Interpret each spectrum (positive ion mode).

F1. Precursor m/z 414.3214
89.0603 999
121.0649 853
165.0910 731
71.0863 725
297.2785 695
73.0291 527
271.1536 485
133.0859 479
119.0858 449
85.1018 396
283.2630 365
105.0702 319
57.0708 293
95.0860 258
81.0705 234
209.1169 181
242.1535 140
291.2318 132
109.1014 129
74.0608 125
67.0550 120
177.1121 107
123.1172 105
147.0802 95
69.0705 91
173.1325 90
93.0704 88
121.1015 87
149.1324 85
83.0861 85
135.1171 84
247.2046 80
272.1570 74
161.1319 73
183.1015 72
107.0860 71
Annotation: C23H44NO5+; most likely C23H40O5 as [M+NH4]+. No structure assigned. Confidence 0.93. RT = 413 s.
Assigned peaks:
- 57.0708: C4H9+
- 67.0550: C5H7+
- 69.0705: C5H9+
- 71.0863: C5H11+
- 73.0291: C3H5O2+
- 81.0705: C6H9+
- 83.0861: C6H11+
- 85.1018: C6H13+
- 93.0704: C7H9+
- 95.0860: C7H11+
- 105.0702: C8H9+
- 107.0860: C8H11+
- 109.1014: C8H13+
- 119.0858: C9H11+
- 121.0649: C8H9O+
- 121.1015: C9H13+
- 123.1172: C9H15+
- 135.1171: C10H15+
- 147.0802: C10H11O+
- 149.1324: C11H17+
- 161.1319: C12H17+
- 165.0910: C10H13O2+
- 173.1325: C13H17+
- 183.1015: C10H15O3+
- 209.1169: C12H17O3+
- 283.2630: C18H35O2+ (loss of C5H9NO3)
- 297.2785: C19H37O2+ (loss of C4H7NO3)
Chance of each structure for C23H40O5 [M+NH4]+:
- 0.30 CCCCCCC(C)(C)c1ccc(OCCOCCOCCOCCO)cc1
- 0.19 nonoxynol 4, CCCCCCCCCc1ccc(OCCOCCOCCOCCO)cc1
- 0.51 not listed

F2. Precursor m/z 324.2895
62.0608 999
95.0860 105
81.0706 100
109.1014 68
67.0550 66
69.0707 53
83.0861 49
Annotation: Lipid NAE 18:2 (C20H37NO2, [M+H]+); chains and positions are not fixed. Confidence 0.96. RT = 419 s.
Assigned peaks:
- 62.0608: C2H8NO+
- 67.0550: C5H7+
- 69.0707: C5H9+
- 81.0706: C6H9+
- 83.0861: C6H11+
- 95.0860: C7H11+
- 109.1014: C8H13+

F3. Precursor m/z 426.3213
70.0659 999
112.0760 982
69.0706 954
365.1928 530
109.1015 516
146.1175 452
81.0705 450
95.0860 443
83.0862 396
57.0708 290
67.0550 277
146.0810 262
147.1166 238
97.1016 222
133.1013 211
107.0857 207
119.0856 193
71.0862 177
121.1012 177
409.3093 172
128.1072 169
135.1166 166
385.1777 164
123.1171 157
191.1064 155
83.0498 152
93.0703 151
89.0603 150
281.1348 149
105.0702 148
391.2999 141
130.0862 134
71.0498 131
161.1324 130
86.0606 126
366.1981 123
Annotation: Ion formula C24H44NO5+; adduct and structure open. Confidence 0.95. RT = 424 s.
Assigned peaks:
- 57.0708: C4H9+
- 67.0550: C5H7+
- 69.0706: C5H9+
- 71.0498: C4H7O+
- 71.0862: C5H11+
- 81.0705: C6H9+
- 83.0498: C5H7O+
- 83.0862: C6H11+
- 93.0703: C7H9+
- 95.0860: C7H11+
- 97.1016: C7H13+
- 105.0702: C8H9+
- 107.0857: C8H11+
- 109.1015: C8H13+
- 119.0856: C9H11+
- 121.1012: C9H13+
- 123.1171: C9H15+
- 133.1013: C10H13+
- 135.1166: C10H15+
- 147.1166: C11H15+
- 161.1324: C12H17+
- 191.1064: C12H15O2+

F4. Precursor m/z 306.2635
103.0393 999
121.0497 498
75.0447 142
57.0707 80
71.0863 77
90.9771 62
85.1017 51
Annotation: C16H36NO4+; most likely C16H32O4 as [M+NH4]+. No structure assigned. Confidence 0.98. RT = 428 s.
Assigned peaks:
- 57.0707: C4H9+
- 71.0863: C5H11+
- 75.0447: C3H7O2+
- 85.1017: C6H13+
- 103.0393: C4H7O3+
- 121.0497: C4H9O4+ (loss of C12H27N)

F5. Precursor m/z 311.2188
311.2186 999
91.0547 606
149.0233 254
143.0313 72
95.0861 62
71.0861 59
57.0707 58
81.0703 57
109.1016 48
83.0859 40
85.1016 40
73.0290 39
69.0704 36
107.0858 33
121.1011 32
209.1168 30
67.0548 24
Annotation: C16H32NaO4+; most likely C16H32O4 as [M+Na]+. No structure assigned. Another ion of the same compound would help confirm this. Confidence 0.92. RT = 428 s.
Assigned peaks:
- 57.0707: C4H9+
- 67.0548: C5H7+
- 69.0704: C5H9+
- 71.0861: C5H11+
- 73.0290: C3H5O2+
- 81.0703: C6H9+
- 83.0859: C6H11+
- 85.1016: C6H13+
- 91.0547: C7H7+
- 95.0861: C7H11+
- 107.0858: C8H11+
- 109.1016: C8H13+
- 121.1011: C9H13+ (loss of C7H19NaO4)
- 143.0313: C4H8NaO4+ (loss of C12H24)
- 311.2186: C16H32NaO4+ (precursor)

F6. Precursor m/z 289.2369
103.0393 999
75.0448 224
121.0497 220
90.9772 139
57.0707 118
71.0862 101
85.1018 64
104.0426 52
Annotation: C16H33O4+; most likely C16H32O4 as [M+H]+. No structure assigned. Confidence 0.95. RT = 430 s.
Assigned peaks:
- 57.0707: C4H9+
- 71.0862: C5H11+
- 75.0448: C3H7O2+
- 85.1018: C6H13+
- 103.0393: C4H7O3+ (loss of C12H26O)
- 121.0497: C4H9O4+ (loss of C12H24)
Chance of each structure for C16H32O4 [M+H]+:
- 0.12 dodecyl 2-(2-hydroxyethoxy)acetate, CCCCCCCCCCCCOC(=O)COCCO
- 0.88 not listed

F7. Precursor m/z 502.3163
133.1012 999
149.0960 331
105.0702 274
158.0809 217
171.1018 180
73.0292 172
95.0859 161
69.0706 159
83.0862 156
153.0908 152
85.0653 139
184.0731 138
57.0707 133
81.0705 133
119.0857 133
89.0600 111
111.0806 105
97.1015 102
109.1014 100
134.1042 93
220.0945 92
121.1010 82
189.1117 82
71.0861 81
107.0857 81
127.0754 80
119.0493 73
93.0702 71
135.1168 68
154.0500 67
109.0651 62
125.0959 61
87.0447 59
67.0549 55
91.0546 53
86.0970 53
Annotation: Ion formula C29H44NO6+; adduct and structure open. Likely class: Benzene and substituted derivatives. Confidence 1.00. RT = 440 s.
Assigned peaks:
- 57.0707: C4H9+
- 67.0549: C5H7+
- 69.0706: C5H9+
- 71.0861: C5H11+
- 73.0292: C3H5O2+
- 81.0705: C6H9+
- 83.0862: C6H11+
- 85.0653: C5H9O+
- 87.0447: C4H7O2+
- 91.0546: C7H7+
- 93.0702: C7H9+
- 95.0859: C7H11+
- 97.1015: C7H13+
- 105.0702: C8H9+
- 107.0857: C8H11+
- 109.0651: C7H9O+
- 109.1014: C8H13+
- 111.0806: C7H11O+
- 119.0493: C8H7O+
- 119.0857: C9H11+
- 121.1010: C9H13+
- 125.0959: C8H13O+
- 127.0754: C7H11O2+
- 133.1012: C10H13+
- 135.1168: C10H15+
- 149.0960: C10H13O+
- 153.0908: C9H13O2+
- 154.0500: C7H8NO3+
- 158.0809: C7H12NO3+
- 171.1018: C9H15O3+
- 184.0731: C9H12O4+•
- 189.1117: C9H17O4+

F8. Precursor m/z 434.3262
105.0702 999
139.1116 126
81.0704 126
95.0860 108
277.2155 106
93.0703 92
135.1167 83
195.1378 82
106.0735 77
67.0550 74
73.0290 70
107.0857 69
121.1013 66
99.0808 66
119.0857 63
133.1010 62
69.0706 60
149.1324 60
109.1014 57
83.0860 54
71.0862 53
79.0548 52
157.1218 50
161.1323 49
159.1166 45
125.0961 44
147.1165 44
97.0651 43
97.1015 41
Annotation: Ion formula C26H44NO4+; adduct and structure open. Confidence 1.00. RT = 440 s.
Assigned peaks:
- 67.0550: C5H7+
- 69.0706: C5H9+
- 71.0862: C5H11+
- 73.0290: C3H5O2+
- 79.0548: C6H7+
- 81.0704: C6H9+
- 83.0860: C6H11+
- 93.0703: C7H9+
- 95.0860: C7H11+
- 97.0651: C6H9O+
- 97.1015: C7H13+
- 99.0808: C6H11O+
- 105.0702: C8H9+
- 107.0857: C8H11+
- 109.1014: C8H13+
- 119.0857: C9H11+
- 121.1013: C9H13+
- 125.0961: C8H13O+
- 133.1010: C10H13+
- 135.1167: C10H15+
- 139.1116: C9H15O+
- 147.1165: C11H15+
- 149.1324: C11H17+
- 157.1218: C9H17O2+
- 159.1166: C12H15+
- 161.1323: C12H17+
- 195.1378: C12H19O2+

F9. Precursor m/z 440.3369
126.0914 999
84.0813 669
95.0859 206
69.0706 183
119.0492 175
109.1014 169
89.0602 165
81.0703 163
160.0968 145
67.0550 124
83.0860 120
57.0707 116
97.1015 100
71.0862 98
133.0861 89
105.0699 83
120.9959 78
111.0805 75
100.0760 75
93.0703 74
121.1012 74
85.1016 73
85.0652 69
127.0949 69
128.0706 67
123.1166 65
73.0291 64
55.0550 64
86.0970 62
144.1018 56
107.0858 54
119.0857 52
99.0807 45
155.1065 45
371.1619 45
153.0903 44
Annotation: Ion formula probably C25H46NO5+. Confidence 0.80. RT = 451 s.
Assigned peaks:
- 55.0550: C4H7+
- 57.0707: C4H9+
- 67.0550: C5H7+
- 69.0706: C5H9+
- 71.0862: C5H11+
- 73.0291: C3H5O2+
- 81.0703: C6H9+
- 83.0860: C6H11+
- 84.0813: C5H10N+
- 85.0652: C5H9O+
- 85.1016: C6H13+
- 86.0970: C5H12N+
- 93.0703: C7H9+
- 95.0859: C7H11+
- 97.1015: C7H13+
- 99.0807: C6H11O+
- 100.0760: C5H10NO+
- 105.0699: C8H9+
- 107.0858: C8H11+
- 109.1014: C8H13+
- 111.0805: C7H11O+
- 119.0492: C8H7O+
- 119.0857: C9H11+
- 121.1012: C9H13+
- 123.1166: C9H15+
- 126.0914: C7H12NO+
- 128.0706: C6H10NO2+
- 144.1018: C7H14NO2+
- 155.1065: C9H15O2+
- 160.0968: C7H14NO3+

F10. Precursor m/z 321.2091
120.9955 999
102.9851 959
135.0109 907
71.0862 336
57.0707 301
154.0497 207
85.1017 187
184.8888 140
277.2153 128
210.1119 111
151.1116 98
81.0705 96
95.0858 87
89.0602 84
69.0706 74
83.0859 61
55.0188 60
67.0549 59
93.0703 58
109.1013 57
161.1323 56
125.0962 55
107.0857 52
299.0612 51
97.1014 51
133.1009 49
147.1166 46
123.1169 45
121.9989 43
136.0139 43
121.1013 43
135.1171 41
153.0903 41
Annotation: C16H33O4S+; most likely C16H32O4S as [M+H]+. No structure assigned. Confidence 0.93. RT = 463 s.
Assigned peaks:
- 55.0188: C3H3O+
- 57.0707: C4H9+
- 67.0549: C5H7+
- 69.0706: C5H9+
- 71.0862: C5H11+
- 81.0705: C6H9+
- 83.0859: C6H11+
- 85.1017: C6H13+
- 93.0703: C7H9+
- 95.0858: C7H11+
- 97.1014: C7H13+
- 102.9851: C3H3O2S+
- 107.0857: C8H11+
- 109.1013: C8H13+
- 120.9955: C3H5O3S+
- 121.1013: C9H13+
- 123.1169: C9H15+ (loss of C7H18O4S)
- 125.0962: C8H13O+ (loss of C8H20O3S)
- 133.1009: C10H13+ (loss of C6H20O4S)
- 135.0109: C4H7O3S+ (loss of C12H26O)
- 135.1171: C10H15+ (loss of C6H18O4S)
- 147.1166: C11H15+ (loss of C5H18O4S)
- 151.1116: C10H15O+ (loss of C6H18O3S)
- 161.1323: C12H17+ (loss of C4H16O4S)
Chance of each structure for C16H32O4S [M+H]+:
- 0.14 CCCCCCCCCCCCS(=O)(=O)CCC(=O)OC (in silico)
- 0.86 not listed

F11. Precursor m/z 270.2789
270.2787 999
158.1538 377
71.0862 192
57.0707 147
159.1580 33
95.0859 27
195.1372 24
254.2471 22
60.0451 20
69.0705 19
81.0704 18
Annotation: C17H36NO+; most likely C17H35NO as [M+H]+. No structure assigned. Confidence 0.92. RT = 469 s.
Assigned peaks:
- 57.0707: C4H9+
- 60.0451: C2H6NO+
- 69.0705: C5H9+
- 71.0862: C5H11+ (loss of C12H25NO)
- 81.0704: C6H9+ (loss of C11H27NO)
- 95.0859: C7H11+ (loss of C10H25NO)
- 158.1538: C9H20NO+ (loss of C8H16)
- 270.2787: C17H36NO+ (precursor)
Chance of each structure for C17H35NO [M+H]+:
- 0.28 N,N-bis(2-ethylhexyl)formamide, CCCCC(CC)CN(C=O)CC(CC)CCCC
- 0.06 N,N-dioctylformamide, CCCCCCCCN(C=O)CCCCCCCC
- 0.04 N-octylnonanamide, CCCCCCCCNC(=O)CCCCCCCC
- 0.62 not listed

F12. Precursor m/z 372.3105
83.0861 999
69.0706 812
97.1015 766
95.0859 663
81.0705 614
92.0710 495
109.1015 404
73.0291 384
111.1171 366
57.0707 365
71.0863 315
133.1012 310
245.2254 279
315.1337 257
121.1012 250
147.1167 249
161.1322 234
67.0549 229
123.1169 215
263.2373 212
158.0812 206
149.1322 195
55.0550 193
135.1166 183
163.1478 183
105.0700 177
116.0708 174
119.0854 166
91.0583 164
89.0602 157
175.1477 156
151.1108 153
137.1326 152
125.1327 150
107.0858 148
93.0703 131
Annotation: Ion formula C21H42NO4+; adduct and structure open. Likely class: Fatty Acyls. Confidence 1.00. RT = 476 s.
Assigned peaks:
- 55.0550: C4H7+
- 57.0707: C4H9+
- 67.0549: C5H7+
- 69.0706: C5H9+
- 71.0863: C5H11+
- 73.0291: C3H5O2+
- 81.0705: C6H9+
- 83.0861: C6H11+
- 93.0703: C7H9+
- 95.0859: C7H11+
- 97.1015: C7H13+
- 105.0700: C8H9+
- 107.0858: C8H11+
- 109.1015: C8H13+
- 111.1171: C8H15+
- 119.0854: C9H11+
- 121.1012: C9H13+
- 123.1169: C9H15+
- 125.1327: C9H17+
- 133.1012: C10H13+
- 135.1166: C10H15+
- 137.1326: C10H17+
- 147.1167: C11H15+
- 149.1322: C11H17+
- 158.0812: C7H12NO3+
- 161.1322: C12H17+
- 163.1478: C12H19+
- 175.1477: C13H19+ (loss of C8H23NO4)
- 263.2373: C18H31O+ (loss of C3H11NO3)

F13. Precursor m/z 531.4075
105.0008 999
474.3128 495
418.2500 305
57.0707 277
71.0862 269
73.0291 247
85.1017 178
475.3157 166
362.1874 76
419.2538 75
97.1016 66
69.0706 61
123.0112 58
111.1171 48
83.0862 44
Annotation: C30H59O5S+; most likely C30H58O5S as [M+H]+. No structure assigned. Likely class: Carboxylic acids and derivatives. Confidence 0.99. RT = 478 s.
Assigned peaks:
- 57.0707: C4H9+
- 69.0706: C5H9+
- 71.0862: C5H11+
- 73.0291: C3H5O2+
- 83.0862: C6H11+
- 85.1017: C6H13+
- 97.1016: C7H13+
- 105.0008: C3H5O2S+
- 111.1171: C8H15+
- 123.0112: C3H7O3S+
Chance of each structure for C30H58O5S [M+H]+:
- 0.21 Didodecyl 3,3'-sulphinylbispropionate, CCCCCCCCCCCCOC(=O)CC[S+]([O-])CCC(=O)OCCCCCCCCCCCC
- 0.79 not listed

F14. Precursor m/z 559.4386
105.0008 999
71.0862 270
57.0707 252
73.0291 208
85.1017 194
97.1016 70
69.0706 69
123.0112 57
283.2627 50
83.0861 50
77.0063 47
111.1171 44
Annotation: Ion formula C32H63O5S+; adduct and structure open. Likely class: Carboxylic acids and derivatives. Confidence 0.93. RT = 501 s.
Assigned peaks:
- 57.0707: C4H9+
- 69.0706: C5H9+
- 71.0862: C5H11+
- 73.0291: C3H5O2+
- 77.0063: C2H5OS+
- 83.0861: C6H11+
- 85.1017: C6H13+
- 97.1016: C7H13+
- 105.0008: C3H5O2S+
- 111.1171: C8H15+
- 123.0112: C3H7O3S+

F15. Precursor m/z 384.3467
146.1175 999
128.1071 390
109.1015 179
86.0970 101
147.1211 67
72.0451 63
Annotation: C23H46NO3+; most likely C23H45NO3 as [M+H]+. No structure assigned. Likely class: Fatty Acyls. Confidence 0.95. RT = 511 s.
Assigned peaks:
- 72.0451: C3H6NO+
- 86.0970: C5H12N+
- 109.1015: C8H13+
- 128.1071: C7H14NO+
- 146.1175: C7H16NO2+

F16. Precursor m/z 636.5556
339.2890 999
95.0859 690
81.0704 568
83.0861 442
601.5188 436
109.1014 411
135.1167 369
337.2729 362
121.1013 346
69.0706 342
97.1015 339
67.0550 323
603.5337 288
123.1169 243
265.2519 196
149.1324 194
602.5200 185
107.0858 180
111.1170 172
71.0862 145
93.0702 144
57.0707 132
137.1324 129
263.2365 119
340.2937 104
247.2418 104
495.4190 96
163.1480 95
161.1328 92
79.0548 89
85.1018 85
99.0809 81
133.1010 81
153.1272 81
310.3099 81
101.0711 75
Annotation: Head-group and chain ions give diacylglycerol: DG 18:1_18:2, C39H70O5, [M+NH4]+. Chain lengths come from the fragments; sn-positions and double-bond positions are open. RT = 535 s.
Assigned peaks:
- 57.0707: C4H9+
- 67.0550: C5H7+
- 69.0706: C5H9+
- 71.0862: C5H11+
- 79.0548: C6H7+
- 81.0704: C6H9+
- 83.0861: C6H11+
- 85.1018: C6H13+
- 93.0702: C7H9+
- 95.0859: C7H11+
- 97.1015: C7H13+
- 99.0809: C6H11O+
- 107.0858: C8H11+
- 109.1014: C8H13+
- 111.1170: C8H15+
- 121.1013: C9H13+
- 123.1169: C9H15+
- 133.1010: C10H13+
- 135.1167: C10H15+
- 137.1324: C10H17+
- 149.1324: C11H17+
- 153.1272: C10H17O+
- 161.1328: C12H17+
- 163.1480: C12H19+
- 247.2418: C18H31+
- 601.5188: C39H69O4+ (loss of H2O + NH3)

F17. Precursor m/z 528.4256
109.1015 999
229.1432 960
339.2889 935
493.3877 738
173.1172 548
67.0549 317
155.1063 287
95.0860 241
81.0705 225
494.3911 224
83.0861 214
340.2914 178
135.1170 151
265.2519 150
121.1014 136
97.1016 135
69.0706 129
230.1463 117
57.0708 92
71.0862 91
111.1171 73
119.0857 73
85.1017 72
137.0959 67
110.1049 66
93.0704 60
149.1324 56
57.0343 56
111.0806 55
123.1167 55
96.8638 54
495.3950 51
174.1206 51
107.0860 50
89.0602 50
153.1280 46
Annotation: C30H58NO6+; most likely C30H54O6 as [M+NH4]+. No structure assigned. Likely class: Glycerolipids. Confidence 0.97. RT = 541 s.
Assigned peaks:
- 57.0343: C3H5O+
- 57.0708: C4H9+
- 67.0549: C5H7+
- 69.0706: C5H9+
- 71.0862: C5H11+
- 81.0705: C6H9+
- 83.0861: C6H11+
- 85.1017: C6H13+
- 93.0704: C7H9+
- 95.0860: C7H11+
- 97.1016: C7H13+
- 107.0860: C8H11+
- 109.1015: C8H13+
- 111.0806: C7H11O+
- 111.1171: C8H15+
- 119.0857: C9H11+
- 121.1014: C9H13+
- 123.1167: C9H15+
- 135.1170: C10H15+
- 137.0959: C9H13O+
- 149.1324: C11H17+
- 153.1280: C10H17O+
- 155.1063: C9H15O2+
- 173.1172: C9H17O3+
- 229.1432: C12H21O4+

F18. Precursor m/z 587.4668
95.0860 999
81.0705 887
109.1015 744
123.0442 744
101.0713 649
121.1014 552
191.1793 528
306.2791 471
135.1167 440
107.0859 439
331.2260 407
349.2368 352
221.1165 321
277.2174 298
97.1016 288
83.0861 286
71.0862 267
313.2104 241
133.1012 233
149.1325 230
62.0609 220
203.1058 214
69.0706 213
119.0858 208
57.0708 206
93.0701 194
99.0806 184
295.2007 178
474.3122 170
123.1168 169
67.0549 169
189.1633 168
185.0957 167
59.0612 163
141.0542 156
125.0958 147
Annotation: Ion formula C37H63O5+; adduct and structure open. Confidence 0.99. RT = 541 s.
Assigned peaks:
- 57.0708: C4H9+
- 67.0549: C5H7+
- 69.0706: C5H9+
- 71.0862: C5H11+
- 81.0705: C6H9+
- 83.0861: C6H11+
- 93.0701: C7H9+
- 95.0860: C7H11+
- 97.1016: C7H13+
- 99.0806: C6H11O+
- 107.0859: C8H11+
- 109.1015: C8H13+
- 119.0858: C9H11+
- 121.1014: C9H13+
- 123.0442: C7H7O2+
- 123.1168: C9H15+
- 125.0958: C8H13O+
- 133.1012: C10H13+
- 135.1167: C10H15+
- 141.0542: C7H9O3+
- 149.1325: C11H17+
- 185.0957: C13H13O+
- 189.1633: C14H21+
- 191.1793: C14H23+
- 277.2174: C18H29O2+

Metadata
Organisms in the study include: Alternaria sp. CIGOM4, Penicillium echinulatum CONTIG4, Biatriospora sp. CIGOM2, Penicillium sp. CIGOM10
Mass spectrometer: Q Exactive Plus
Study design: Fungal strains from deep-sea sediments of the Gulf of Mexico were grown on rice medium under different temperature and light conditions (OSMAC) to explore chemical diversity and antimicrobial potential. Extracts were profiled by LC-MS/MS and molecular networking.
Extract: methanol-chloroform 1:1, defatted with hexane
Material: fungal solid rice culture extract
Study: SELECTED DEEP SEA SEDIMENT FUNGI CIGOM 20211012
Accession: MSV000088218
